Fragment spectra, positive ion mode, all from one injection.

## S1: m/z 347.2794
  279.2316  100 "C18H31O2+ (loss of CH8O3)"
  95.0857  66 "C7H11+"
  81.0701  58 "C6H9+"
  109.1013  46 "C8H13+"
  261.2213  34 "C18H29O+ (loss of CH10O4)"
  67.0547  32 "C5H7+"
  123.1169  27 "C9H15+"
  280.2353  23
  121.1013  20 "C9H13+"
  135.1169  18 "C10H15+"
  107.0857  16 "C8H11+"
  243.2111  15 "C18H27+ (loss of CH12O5)"
  93.0700  15 "C7H9+"
  161.1326  15 "C12H17+ (loss of C7H22O5)"
  69.0703  15 "C5H9+"
  147.1170  14 "C11H15+"
  137.1327  13 "C10H17+"
  297.2420  13 "C18H33O3+ (loss of CH6O2)"
  83.0858  11 "C6H11+"
  133.1013  11 "C10H13+"
  149.1328  11 "C11H17+ (loss of C8H22O5)"
  97.1012  11 "C7H13+"
  173.1329  8 "C13H17+ (loss of C6H22O5)"
  119.0856  8 "C9H11+"
  262.2245  7
  131.0860  7 "C10H11+"
  145.1015  7 "C11H13+"
  55.0548  6 "C4H7+"
  97.0649  6 "C6H9O+"
  79.0543  6 "C6H7+"
  159.1172  6 "C12H15+ (loss of C7H24O5)"
  187.1487  6 "C14H19+ (loss of C5H20O5)"
  105.0700  6 "C8H9+"
  179.1431  6 "C12H19O+ (loss of C7H20O4)"
  165.1276  6 "C11H17O+ (loss of C8H22O4)"
  315.1967  6
ID: C19H39O5+; most likely C19H38O5 as [M+H]+. No structure assigned. Elutes at 4.4 min.
Ranked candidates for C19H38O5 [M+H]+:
- methyl 9,10,18-trihydroxyoctadecanoate, COC(=O)CCCCCCCC(O)C(O)CCCCCCCCO 4%
- 9,18-dihydroxy-10-methoxyoctadecanoic acid, COC(CCCCCCCCO)C(O)CCCCCCCC(=O)O 4%
- 10,18-dihydroxy-9-methoxyoctadecanoic acid, COC(CCCCCCCC(=O)O)C(O)CCCCCCCCO 4%
- not listed 88%

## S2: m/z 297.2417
  279.2317  100 "C18H31O2+ (loss of H2O)"
  81.0702  70 "C6H9+"
  95.0857  64 "C7H11+"
  57.0704  52 "C4H9+"
  67.0547  48 "C5H7+"
  109.1013  48 "C8H13+ (loss of C10H20O3)"
  113.0962  38 "C7H13O+ (loss of C11H20O2)"
  121.1013  36 "C9H13+ (loss of C9H20O3)"
  135.1169  35 "C10H15+ (loss of C8H18O3)"
  85.1014  30 "C6H13+"
  69.0703  29 "C5H9+"
  127.1118  27 "C8H15O+ (loss of C10H18O2)"
  123.1169  26 "C9H15+ (loss of C9H18O3)"
  93.0701  24 "C7H9+"
  139.1118  23 "C9H15O+ (loss of C9H18O2)"
  261.2215  23 "C18H29O+ (loss of 2 H2O)"
  280.2351  23
  133.1015  22 "C10H13+ (loss of C8H20O3)"
  107.0857  21 "C8H11+ (loss of C10H22O3)"
  149.1328  15 "C11H17+ (loss of C7H16O3)"
  97.1013  14 "C7H13+"
  203.1280  13
  79.0544  13 "C6H7+"
  169.1228  12 "C10H17O2+ (loss of C8H16O)"
  137.1325  12 "C10H17+ (loss of C8H16O3)"
  83.0858  11 "C6H11+"
  55.0548  11 "C4H7+"
  97.0649  11 "C6H9O+"
  232.9286  10
  243.2117  10 "C18H27+ (loss of 3 H2O)"
  119.0856  10 "C9H11+ (loss of C9H22O3)"
  153.1277  9 "C10H17O+ (loss of C8H16O2)"
  147.1172  9 "C11H15+ (loss of C7H18O3)"
  91.0543  8 "C7H7+"
  125.0964  7 "C8H13O+ (loss of C10H20O2)"
  250.9394  7
ID: The ion is C18H33O3+. Elutes at 4.4 min.

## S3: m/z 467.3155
  173.1327  100 "C13H17+"
  187.1483  96 "C14H19+"
  95.0857  77 "C7H11+"
  119.0858  76 "C9H11+"
  201.1639  75 "C15H21+"
  159.1172  67 "C12H15+"
  145.1014  67 "C11H13+"
  175.1483  66 "C13H19+"
  421.3110  64 "C29H41O2+ (loss of CH2O2)"
  467.3140  62 "precursor"
  107.0857  61 "C8H11+"
  147.1170  59 "C11H15+"
  121.1013  53 "C9H13+"
  185.1328  49 "C14H17+"
  199.1482  49 "C15H19+"
  161.1329  48 "C12H17+"
  81.0702  47 "C6H9+"
  133.1013  46 "C10H13+"
  109.1013  46 "C8H13+"
  171.1174  36 "C13H15+"
  449.3052  36 "C30H41O3+ (loss of H2O)"
  221.1537  35
  105.0699  35 "C8H9+"
  233.1540  35
  93.0701  27 "C7H9+"
  189.1642  26 "C14H21+"
  213.1638  26 "C16H21+"
  247.1693  26 "C16H23O2+"
  135.1170  25 "C10H15+"
  157.1015  24 "C12H13+"
  422.3138  22
  203.1430  22
  131.0859  21 "C10H11+"
  403.2971  20
  163.1485  19 "C12H19+"
  217.1597  19
ID: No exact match. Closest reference: Asiatic Acid, CC1CCC2(C(=O)O)CCC3(C)C(=CCC4C5(C)CC(O)C(O)C(C)(CO)C5CCC43C)C2C1C ([M+H-H2O]+ 471.3469), shifted by -4.0313 (-H4). That gives C30H43O4+. The formula is firmer than the structure. Elutes at 4.4 min.

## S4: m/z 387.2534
  323.2370  100 "C23H31O+ (loss of CH2O2 + H2O)"
  369.2431  89 "C24H33O3+ (loss of H2O)"
  97.0649  49 "C6H9O+"
  109.0648  45 "C7H9O+"
  351.2316  41 "C24H31O2+ (loss of 2 H2O)"
  370.2461  32
  324.2409  28
  145.1015  22 "C11H13+"
  333.2209  18 "C24H29O+ (loss of 3 H2O)"
  95.0855  17 "C7H11+"
  107.0858  15 "C8H11+"
  387.2546  15 "precursor"
  209.1330  14 "C16H17+ (loss of C8H18O4)"
  199.1486  14 "C15H19+ (loss of C9H16O4)"
  123.0803  12 "C8H11O+"
  305.2264  11 "C23H29+ (loss of CH6O4)"
  211.1490  11 "C16H19+ (loss of C8H16O4)"
  89.0598  10
  119.0858  10 "C9H11+"
  197.1326  9 "C15H17+ (loss of C9H18O4)"
  149.0962  9 "C10H13O+"
  81.0700  9 "C6H9+"
  177.1275  9 "C12H17O+"
  311.1996  9 "C21H27O2+ (loss of C3H8O2)"
  213.1638  8 "C16H21+ (loss of C8H14O4)"
  227.1790  7 "C17H23+ (loss of C7H12O4)"
  93.0702  7 "C7H9+"
  352.2391  6
  121.0645  5 "C8H9O+"
  105.0701  5 "C8H9+"
  109.1011  4 "C8H13+"
  183.1170  4 "C14H15+"
  159.1171  4 "C12H15+"
  293.1908  4 "C21H25O+ (loss of C3H10O3)"
  161.0961  4 "C11H13O+"
  185.1327  4 "C14H17+"
ID: The ion is C24H35O4+. Elutes at 4.4 min.

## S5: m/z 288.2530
  118.1227  100 "C6H16NO+ (loss of C10H18O2)"
  83.0858  44 "C6H11+"
  270.2427  37 "C16H32NO2+ (loss of H2O)"
  288.2534  32 "precursor"
  100.1122  23 "C6H14N+ (loss of C10H20O3)"
  55.0548  17 "C4H7+"
  90.9768  12
  144.1021  9 "C7H14NO2+ (loss of C9H20O)"
  271.2465  9
  135.1169  6 "C10H15+ (loss of C6H19NO3)"
  119.1260  6
  69.0704  5 "C5H9+"
  220.9351  5
  81.0702  4
  93.0703  4
  106.0865  3
  166.0975  2
  101.0963  2
  95.0858  2
  71.0859  2
  97.0651  2
  107.0856  2
  252.2321  2
  57.0706  2
  101.1154  2
  109.1012  1
  88.0758  1
  121.1015  1
ID: C16H34NO3+; most likely C16H33NO3 as [M+H]+. No structure assigned. Class: Fatty Acyls. Elutes at 4.4 min.

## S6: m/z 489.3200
  173.1327  100 "C13H17+"
  187.1482  96 "C14H19+"
  175.1484  86 "C13H19+"
  233.1539  85
  107.0856  83 "C8H11+"
  425.3051  79 "C28H41O3+ (loss of CH2O2 + H2O)"
  161.1326  78 "C12H17+"
  407.2947  78 "C28H39O2+ (loss of CH6O4)"
  119.0857  74 "C9H11+"
  95.0856  70 "C7H11+"
  121.1013  70 "C9H13+"
  189.1638  68 "C14H21+"
  147.1169  66 "C11H15+"
  109.1013  65
  163.1483  61 "C12H19+"
  185.1327  59 "C14H17+"
  159.1170  57 "C12H15+"
  453.2991  54 "C29H41O4+ (loss of 2 H2O)"
  145.1013  52 "C11H13+"
  221.1539  49
  133.1012  45 "C10H13+"
  199.1483  44 "C15H19+"
  149.1326  41 "C11H17+"
  435.2879  38 "C29H39O3+ (loss of 3 H2O)"
  201.1642  38 "C15H21+"
  205.1592  35 "C14H21O+"
  81.0702  34
  171.1168  30 "C13H15+"
  471.3086  30 "C29H43O5+ (loss of H2O)"
  217.1591  29 "C15H21O+"
  245.1539  29
  193.1223  29
  203.1437  27 "C14H19O+"
  426.3090  27
  135.1170  27 "C10H15+"
  93.0699  25 "C7H9+"
ID: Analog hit: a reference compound | CC1CCC2(C(=O)O)CCC3(C)C(=CCC4C5(C)C(O)C(O)C(O)C(C)(C)C5CCC43C)C2C1(C)O | [M+H]+ | delta -16.0313 | -CH4. So [M+H]+ of C29H44O6. The link is tentative. Elutes at 4.5 min.

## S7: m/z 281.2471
  97.1013  100 "C7H13+ (loss of C11H20O2)"
  69.0703  98 "C5H9+"
  83.0858  91 "C6H11+ (loss of C12H22O2)"
  81.0702  63 "C6H9+"
  95.0857  62 "C7H11+ (loss of C11H22O2)"
  109.1013  40 "C8H13+ (loss of C10H20O2)"
  55.0548  38 "C4H7+"
  245.2265  37 "C18H29+ (loss of 2 H2O)"
  111.1169  37 "C8H15+ (loss of C10H18O2)"
  121.1013  34 "C9H13+ (loss of C9H20O2)"
  133.1014  32 "C10H13+ (loss of C8H20O2)"
  263.2368  31 "C18H31O+ (loss of H2O)"
  57.0704  31 "C4H9+"
  281.2477  28 "precursor"
  149.1327  27 "C11H17+ (loss of C7H16O2)"
  67.0547  26 "C5H7+"
  135.1170  25 "C10H15+ (loss of C8H18O2)"
  161.1327  25
  107.0856  24 "C8H11+ (loss of C10H22O2)"
  147.1169  22 "C11H15+ (loss of C7H18O2)"
  93.0700  21 "C7H9+ (loss of C11H24O2)"
  123.1169  21 "C9H15+ (loss of C9H18O2)"
  119.0856  20 "C9H11+ (loss of C9H22O2)"
  163.1484  17 "C12H19+ (loss of C6H14O2)"
  71.0859  15 "C5H11+"
  151.1120  14 "C10H15O+ (loss of C8H18O)"
  175.1483  14
  189.1642  13
  111.0806  12 "C7H11O+ (loss of C11H22O)"
  137.1330  12 "C10H17+ (loss of C8H16O2)"
  137.0964  11 "C9H13O+ (loss of C9H20O)"
  97.0650  11 "C6H9O+ (loss of C12H24O)"
  165.1279  11 "C11H17O+ (loss of C7H16O)"
  125.1325  10 "C9H17+ (loss of C9H16O2)"
  246.2300  10
  91.0541  10 "C7H7+ (loss of C11H26O2)"
ID: The ion is C18H33O2+. Elutes at 4.5 min.

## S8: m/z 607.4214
  439.3582  100 "C30H47O2+ (loss of C5H12O6)"
  95.0857  75 "C7H11+"
  189.1638  74 "C14H21+"
  207.1746  61 "C14H23O+"
  175.1484  61 "C13H19+"
  177.1640  58 "C13H21+"
  421.3467  57
  149.1329  53 "C11H17+"
  133.1012  53 "C10H13+"
  215.1801  52 "C16H23+"
  121.1012  50 "C9H13+"
  159.1171  50 "C12H15+"
  161.1329  50 "C12H17+"
  109.1013  47 "C8H13+"
  107.0856  43 "C8H11+"
  119.0857  42 "C9H11+"
  147.1169  42 "C11H15+"
  201.1639  40 "C15H21+"
  187.1486  39 "C14H19+"
  203.1796  37 "C15H23+"
  173.1325  34 "C13H17+"
  145.1012  33 "C11H13+"
  81.0701  32 "C6H9+"
  135.1169  31 "C10H15+"
  440.3598  30
  219.1750  30 "C15H23O+"
  233.1900  29 "C16H25O+"
  205.1590  27 "C14H21O+"
  409.3469  22 "C29H45O+ (loss of C6H14O7)"
  105.0701  20 "C8H9+"
  457.3686  20 "C30H49O3+ (loss of C5H10O5)"
  381.3170  19 "C27H41O+"
  93.0701  19 "C7H9+"
  123.1168  18 "C9H15+"
  163.1488  17 "C12H19+"
  217.1958  17 "C16H25+"
ID: C35H59O8+; most likely C35H58O8 as [M+H]+. No structure assigned. Elutes at 4.5 min.
Ranked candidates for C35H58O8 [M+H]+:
- CC1(C)CC2C3=CCC4C5(C)CCC(O)C(C)(CO)C5CCC4(C)C3(C)CCC2(C)C(OC2OCC(O)C(O)C2O)C1O 13%
- CC1(C)CC2C3=CCC4C5(C)CCC(O)C(C)(CO)C5CCC4(C)C3(C)CCC2(C)C(O)C1OC1OCC(O)C(O)C1O 5%
- not listed 82%

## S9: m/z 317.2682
  97.1013  100 "C7H13+"
  83.0858  91 "C6H11+"
  69.0703  81 "C5H9+"
  95.0856  59 "C7H11+"
  81.0701  56 "C6H9+"
  263.2371  54 "C18H31O+ (loss of 3 H2O)"
  111.1171  50 "C8H15+"
  109.1013  44 "C8H13+"
  245.2263  42 "C18H29+ (loss of H8O4)"
  281.2470  38 "C18H33O2+ (loss of 2 H2O)"
  121.1013  36 "C9H13+ (loss of C9H24O4)"
  67.0546  32 "C5H7+"
  57.0704  32 "C4H9+"
  135.1170  31 "C10H15+ (loss of C8H22O4)"
  133.1012  28 "C10H13+ (loss of C8H24O4)"
  149.1330  27 "C11H17+ (loss of C7H20O4)"
  55.0548  27 "C4H7+"
  147.1169  25 "C11H15+ (loss of C7H22O4)"
  161.1326  24 "C12H17+ (loss of C6H20O4)"
  123.1170  24 "C9H15+ (loss of C9H22O4)"
  107.0857  24 "C8H11+"
  163.1485  23 "C12H19+ (loss of C6H18O4)"
  119.0855  18 "C9H11+ (loss of C9H26O4)"
  175.1485  18
  151.1120  16 "C10H15O+ (loss of C8H22O3)"
  93.0700  16 "C7H9+"
  71.0859  16 "C5H11+"
  189.1643  15
  179.1429  15
  264.2403  15
  97.0649  13 "C6H9O+"
  125.1322  13 "C9H17+ (loss of C9H20O4)"
  137.1329  12 "C10H17+ (loss of C8H20O4)"
  165.1279  11 "C11H17O+ (loss of C7H20O3)"
  246.2298  11
  137.0963  10 "C9H13O+ (loss of C9H24O3)"
ID: C18H37O4+; most likely C18H36O4 as [M+H]+. No structure assigned. Class: Fatty Acyls. Elutes at 4.5 min.

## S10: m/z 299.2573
  97.1013  100 "C7H13+"
  69.0703  87 "C5H9+"
  83.0858  85 "C6H11+"
  95.0857  64 "C7H11+"
  81.0701  55 "C6H9+"
  111.1169  45 "C8H15+ (loss of C10H20O3)"
  109.1014  38 "C8H13+ (loss of C10H22O3)"
  55.0548  36 "C4H7+"
  67.0547  31 "C5H7+"
  135.1172  28 "C10H15+ (loss of C8H20O3)"
  263.2373  28 "C18H31O+ (loss of 2 H2O)"
  121.1012  27 "C9H13+ (loss of C9H22O3)"
  107.0857  27 "C8H11+ (loss of C10H24O3)"
  149.1327  27 "C11H17+ (loss of C7H18O3)"
  245.2261  25 "C18H29+ (loss of 3 H2O)"
  133.1015  25 "C10H13+ (loss of C8H22O3)"
  57.0704  23 "C4H9+"
  147.1169  21 "C11H15+ (loss of C7H20O3)"
  123.1171  20 "C9H15+ (loss of C9H20O3)"
  93.0701  20 "C7H9+"
  119.0857  19 "C9H11+ (loss of C9H24O3)"
  161.1327  17 "C12H17+ (loss of C6H18O3)"
  71.0859  16 "C5H11+"
  163.1483  15 "C12H19+ (loss of C6H16O3)"
  175.1488  14
  97.0649  14 "C6H9O+"
  281.2471  14 "C18H33O2+ (loss of H2O)"
  111.0806  13 "C7H11O+ (loss of C11H24O2)"
  89.0598  12
  151.1123  12 "C10H15O+ (loss of C8H20O2)"
  165.1274  12
  105.0698  11 "C8H9+ (loss of C10H26O3)"
  125.1324  11 "C9H17+ (loss of C9H18O3)"
  79.0545  10 "C6H7+"
  189.1639  10
  139.1116  9 "C9H15O+ (loss of C9H20O2)"
ID: The ion is C18H35O3+. Elutes at 4.5 min.

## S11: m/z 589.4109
  95.0858  100 "C7H11+"
  109.1014  77 "C8H13+"
  149.1328  67 "C11H17+"
  107.0855  58 "C8H11+"
  81.0701  56 "C6H9+"
  421.3477  55 "C30H45O+ (loss of C5H12O6)"
  159.1172  53 "C12H15+"
  189.1642  52 "C14H21+"
  121.1012  52 "C9H13+"
  119.0857  52 "C9H11+"
  133.1013  44 "C10H13+"
  201.1645  39 "C15H21+"
  147.1172  39 "C11H15+"
  175.1487  38 "C13H19+"
  135.1171  38 "C10H15+"
  161.1328  36 "C12H17+"
  173.1327  34 "C13H17+"
  145.1012  34 "C11H13+"
  123.1168  33 "C9H15+"
  111.0804  31 "C7H11O+"
  177.1637  30 "C13H21+"
  73.0287  28 "C3H5O2+"
  215.1807  27 "C16H23+"
  187.1486  26 "C14H19+"
  219.1744  26 "C15H23O+"
  441.3379  25 "C29H45O3+ (loss of C6H12O4)"
  213.1644  25 "C16H21+"
  203.1796  24 "C15H23+"
  163.1486  24 "C12H19+"
  207.1750  24 "C14H23O+"
  439.3579  24 "C30H47O2+ (loss of C5H10O5)"
  151.1117  23 "C10H15O+"
  93.0701  22 "C7H9+"
  191.1803  22 "C14H23+"
  115.0391  12 "C5H7O3+"
  422.3477  11
ID: The ion is C35H57O7+. Class: Prenol lipids. Elutes at 4.5 min.

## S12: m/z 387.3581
  369.3481  100 "C22H45N2O2+ (loss of H2O)"
  352.3214  97 "C22H42NO2+ (loss of H2O + NH3)"
  387.3584  77 "precursor"
  72.0812  62 "C4H10N+"
  370.3528  28
  353.3254  26
  95.0858  17 "C7H11+"
  81.0703  11 "C6H9+"
  109.1012  10 "C8H13+"
  307.2619  7
  69.0703  7 "C5H9+"
  67.0547  6 "C5H7+"
  237.1857  6
  89.0599  6
  83.0858  6 "C6H11+"
  334.3119  5 "C22H40NO+ (loss of 2 H2O + NH3)"
  97.1015  3
  55.0547  3
  133.0862  3
  98.0597  3
  123.1166  3
  187.1483  3
  93.0699  2
  121.1012  2
  275.2009  2
  137.1328  2
  73.0845  2
  289.2162  2
  173.1339  2
  57.0704  2
  73.0652  2
  335.3146  2
  371.2270  2
  145.1017  2
  161.1323  2
  89.1076  2
ID: C22H47N2O3+; most likely C22H46N2O3 as [M+H]+. No structure assigned. Elutes at 4.6 min.
Ranked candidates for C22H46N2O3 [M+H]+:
- CCCCCCCCC(O)C(O)CCCCCCCC(=O)NCCCCN (in silico) 11%
- not listed 89%

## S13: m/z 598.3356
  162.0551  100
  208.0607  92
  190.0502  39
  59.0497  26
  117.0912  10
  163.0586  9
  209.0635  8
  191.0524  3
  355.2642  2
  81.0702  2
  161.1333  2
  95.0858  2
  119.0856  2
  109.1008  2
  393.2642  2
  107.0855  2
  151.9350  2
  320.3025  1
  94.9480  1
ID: Not annotated. Elutes at 4.6 min.

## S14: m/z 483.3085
  187.1478  100 "C14H19+"
  140.0682  93
  95.0855  83 "C7H11+"
  159.1171  79 "C12H15+"
  175.1485  68 "C13H19+"
  119.0856  65 "C9H11+"
  173.1326  65 "C13H17+"
  465.2994  56 "C30H41O4+ (loss of H2O)"
  185.1325  54 "C14H17+"
  121.1013  53 "C9H13+"
  199.1483  53 "C15H19+"
  133.1010  52 "C10H13+"
  81.0702  50 "C6H9+"
  145.1012  47 "C11H13+"
  107.0857  46 "C8H11+"
  161.1324  46 "C12H17+"
  147.1169  44 "C11H15+"
  109.1012  43 "C8H13+"
  189.1631  40 "C14H21+"
  203.1424  38 "C14H19O+"
  201.1638  37 "C15H21+"
  409.2722  24 "C27H37O3+ (loss of C3H6O2)"
  437.3066  24 "C29H41O3+ (loss of CH2O2)"
  155.0105  22
  105.0700  22 "C8H9+"
  157.1012  21 "C12H13+"
  217.1595  21 "C15H21O+"
  171.1165  20 "C13H15+"
  245.1546  20 "C16H21O2+"
  149.1325  19 "C11H17+"
  69.0703  18 "C5H9+"
  93.0698  18 "C7H9+"
  425.3391  16
  466.3054  16
  410.2735  16
  231.1380  16 "C15H19O2+"
ID: The ion is C30H43O5+. Elutes at 4.6 min.

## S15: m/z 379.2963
  104.1071  100 "C5H14NO+"
  102.0914  84 "C5H12NO+"
  379.2949  61 "precursor"
  121.1011  45 "C9H13+"
  109.1014  42 "C8H13+"
  95.0858  41 "C7H11+"
  81.0701  41 "C6H9+"
  72.0812  38 "C4H10N+"
  107.0855  37 "C8H11+"
  70.0656  32 "C4H8N+"
  99.0805  28 "C6H11O+"
  361.2402  26
  133.1011  25 "C10H13+"
  361.2844  25 "C22H37N2O2+ (loss of H2O)"
  255.1746  25
  263.2372  23 "C18H31O+ (loss of C4H8N2O2)"
  147.1175  23 "C11H15+"
  57.0705  23 "C4H9+"
  83.0861  23 "C6H11+"
  67.0547  22 "C5H7+"
  226.7810  21
  97.0642  21 "C6H9O+"
  338.3834  21
  254.0842  21
  265.2330  20
  353.3858  20
  216.1759  18 "C15H22N+ (loss of C7H17NO3)"
  184.0447  18
  61.9625  16
ID: Tentative composition C22H39N2O3+. Elutes at 4.6 min.

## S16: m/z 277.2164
  277.2160  100 "precursor"
  135.1169  55 "C10H15+ (loss of C8H14O2)"
  93.0701  50 "C7H9+ (loss of C11H20O2)"
  121.1013  45 "C9H13+ (loss of C9H16O2)"
  107.0858  41 "C8H11+ (loss of C10H18O2)"
  95.0856  35 "C7H11+ (loss of C11H18O2)"
  81.0701  34 "C6H9+ (loss of C12H20O2)"
  149.1327  29 "C11H17+ (loss of C7H12O2)"
  79.0545  29 "C6H7+ (loss of C12H22O2)"
  109.1013  21 "C8H13+ (loss of C10H16O2)"
  67.0546  19 "C5H7+"
  133.1016  18 "C10H13+ (loss of C8H16O2)"
  119.0855  17 "C9H11+ (loss of C9H18O2)"
  235.1694  16 "C15H23O2+ (loss of C3H6)"
  147.1169  16 "C11H15+ (loss of C7H14O2)"
  91.0545  15 "C7H7+ (loss of C11H22O2)"
  259.2052  15 "C18H27O+ (loss of H2O)"
  159.1170  13 "C12H15+ (loss of C6H14O2)"
  105.0701  13 "C8H9+ (loss of C10H20O2)"
  69.0704  13 "C5H9+"
  71.0496  12 "C4H7O+"
  161.1327  10 "C12H17+ (loss of C6H12O2)"
  173.1332  10 "C13H17+ (loss of C5H12O2)"
  224.1256  10
  83.0859  10 "C6H11+ (loss of C12H18O2)"
  163.1483  10 "C12H19+ (loss of C6H10O2)"
  233.1295  10
  145.1017  9 "C11H13+ (loss of C7H16O2)"
  57.0704  6 "C4H9+"
  187.1482  6 "C14H19+ (loss of C4H10O2)"
  55.0549  5 "C4H7+"
  213.9228  5
  57.0342  5 "C3H5O+"
  131.0858  5 "C10H11+ (loss of C8H18O2)"
  151.1120  5 "C10H15O+ (loss of C8H14O)"
  97.1013  4 "C7H13+ (loss of C11H16O2)"
ID: The ion is C18H29O2+. Elutes at 4.6 min.

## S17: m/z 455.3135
  177.1641  100 "C13H21+"
  121.1013  57 "C9H13+"
  95.0857  40 "C7H11+"
  149.1328  35 "C11H17+"
  159.1172  29 "C12H15+"
  107.0857  25 "C8H11+"
  109.1014  23 "C8H13+"
  189.1639  23 "C14H21+"
  135.1169  23 "C10H15+"
  81.0702  20 "C6H9+"
  173.1329  19 "C13H17+"
  157.1016  19 "C12H13+"
  133.1015  18 "C10H13+"
  119.0857  17 "C9H11+"
  219.1385  17
  93.0701  16 "C7H9+"
  147.1170  16 "C11H15+"
  187.1485  14 "C14H19+"
  145.1013  14 "C11H13+"
  161.1325  14 "C12H17+"
  203.1800  13 "C15H23+"
  185.1329  12 "C14H17+"
  215.1434  11
  175.1481  11 "C13H19+"
  105.0703  11 "C8H9+"
  178.1679  10
  183.1173  10 "C14H15+"
  171.1167  10 "C13H15+"
  149.0962  9
  229.1223  9
  201.1271  9
  261.1477  8
  233.1538  8
  199.1481  8 "C15H19+"
  163.1487  8 "C12H19+"
  197.1329  8 "C15H17+"
ID: Level 3: related to the [M+H-H2O]+ ion of Asiatic Acid, CC1CCC2(C(=O)O)CCC3(C)C(=CCC4C5(C)CC(O)C(O)C(C)(CO)C5CCC43C)C2C1C, with -CH4 (-16.0313 Da). That gives C29H43O4+. The formula is firmer than the structure. Elutes at 4.6 min.

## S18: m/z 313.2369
  95.0857  100 "C7H11+"
  81.0702  82 "C6H9+"
  277.2160  69 "C18H29O2+ (loss of 2 H2O)"
  107.0857  66 "C8H11+"
  121.1012  65 "C9H13+ (loss of C9H20O4)"
  93.0700  64 "C7H9+"
  109.1013  55 "C8H13+"
  135.1169  49 "C10H15+ (loss of C8H18O4)"
  67.0547  46 "C5H7+"
  173.1327  45
  133.1013  44 "C10H13+ (loss of C8H20O4)"
  69.0702  41 "C5H9+"
  149.1326  41 "C11H17+ (loss of C7H16O4)"
  71.0495  40 "C4H7O+"
  79.0546  38 "C6H7+"
  147.1167  36 "C11H15+ (loss of C7H18O4)"
  83.0858  34 "C6H11+"
  119.0861  28 "C9H11+ (loss of C9H22O4)"
  57.0341  25
  131.0860  24 "C10H11+ (loss of C8H22O4)"
  191.1435  24
  91.0540  23 "C7H7+"
  115.0755  21 "C6H11O2+ (loss of C12H22O2)"
  145.1016  20 "C11H13+ (loss of C7H20O4)"
  259.2059  20 "C18H27O+ (loss of 3 H2O)"
  105.0700  19 "C8H9+"
  278.2190  19
  187.1483  18
  97.0649  18 "C6H9O+"
  159.1171  17 "C12H15+ (loss of C6H18O4)"
  111.0805  17 "C7H11O+"
  161.1324  17 "C12H17+ (loss of C6H16O4)"
  209.1541  17
  97.1011  16 "C7H13+"
  117.0700  15
  85.0651  15 "C5H9O+"
ID: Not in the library, but it fragments like FA 18:2;O offset by +15.9949 = +O. Formula C18H32O4, [M+H]+. Most simply an extra oxygen (hydroxylated or oxidized form), position undetermined. The scaffold is a hypothesis. Elutes at 4.6 min.

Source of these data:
Species: Mus musculus
Instrument: Q Exactive
Sample metadata: method: C18 UHPLC, Q Exactive, positive mode; material: feces; strain: C57BL/6N
Study: Mouse Sleep Disruption Study and Intervation
MassIVE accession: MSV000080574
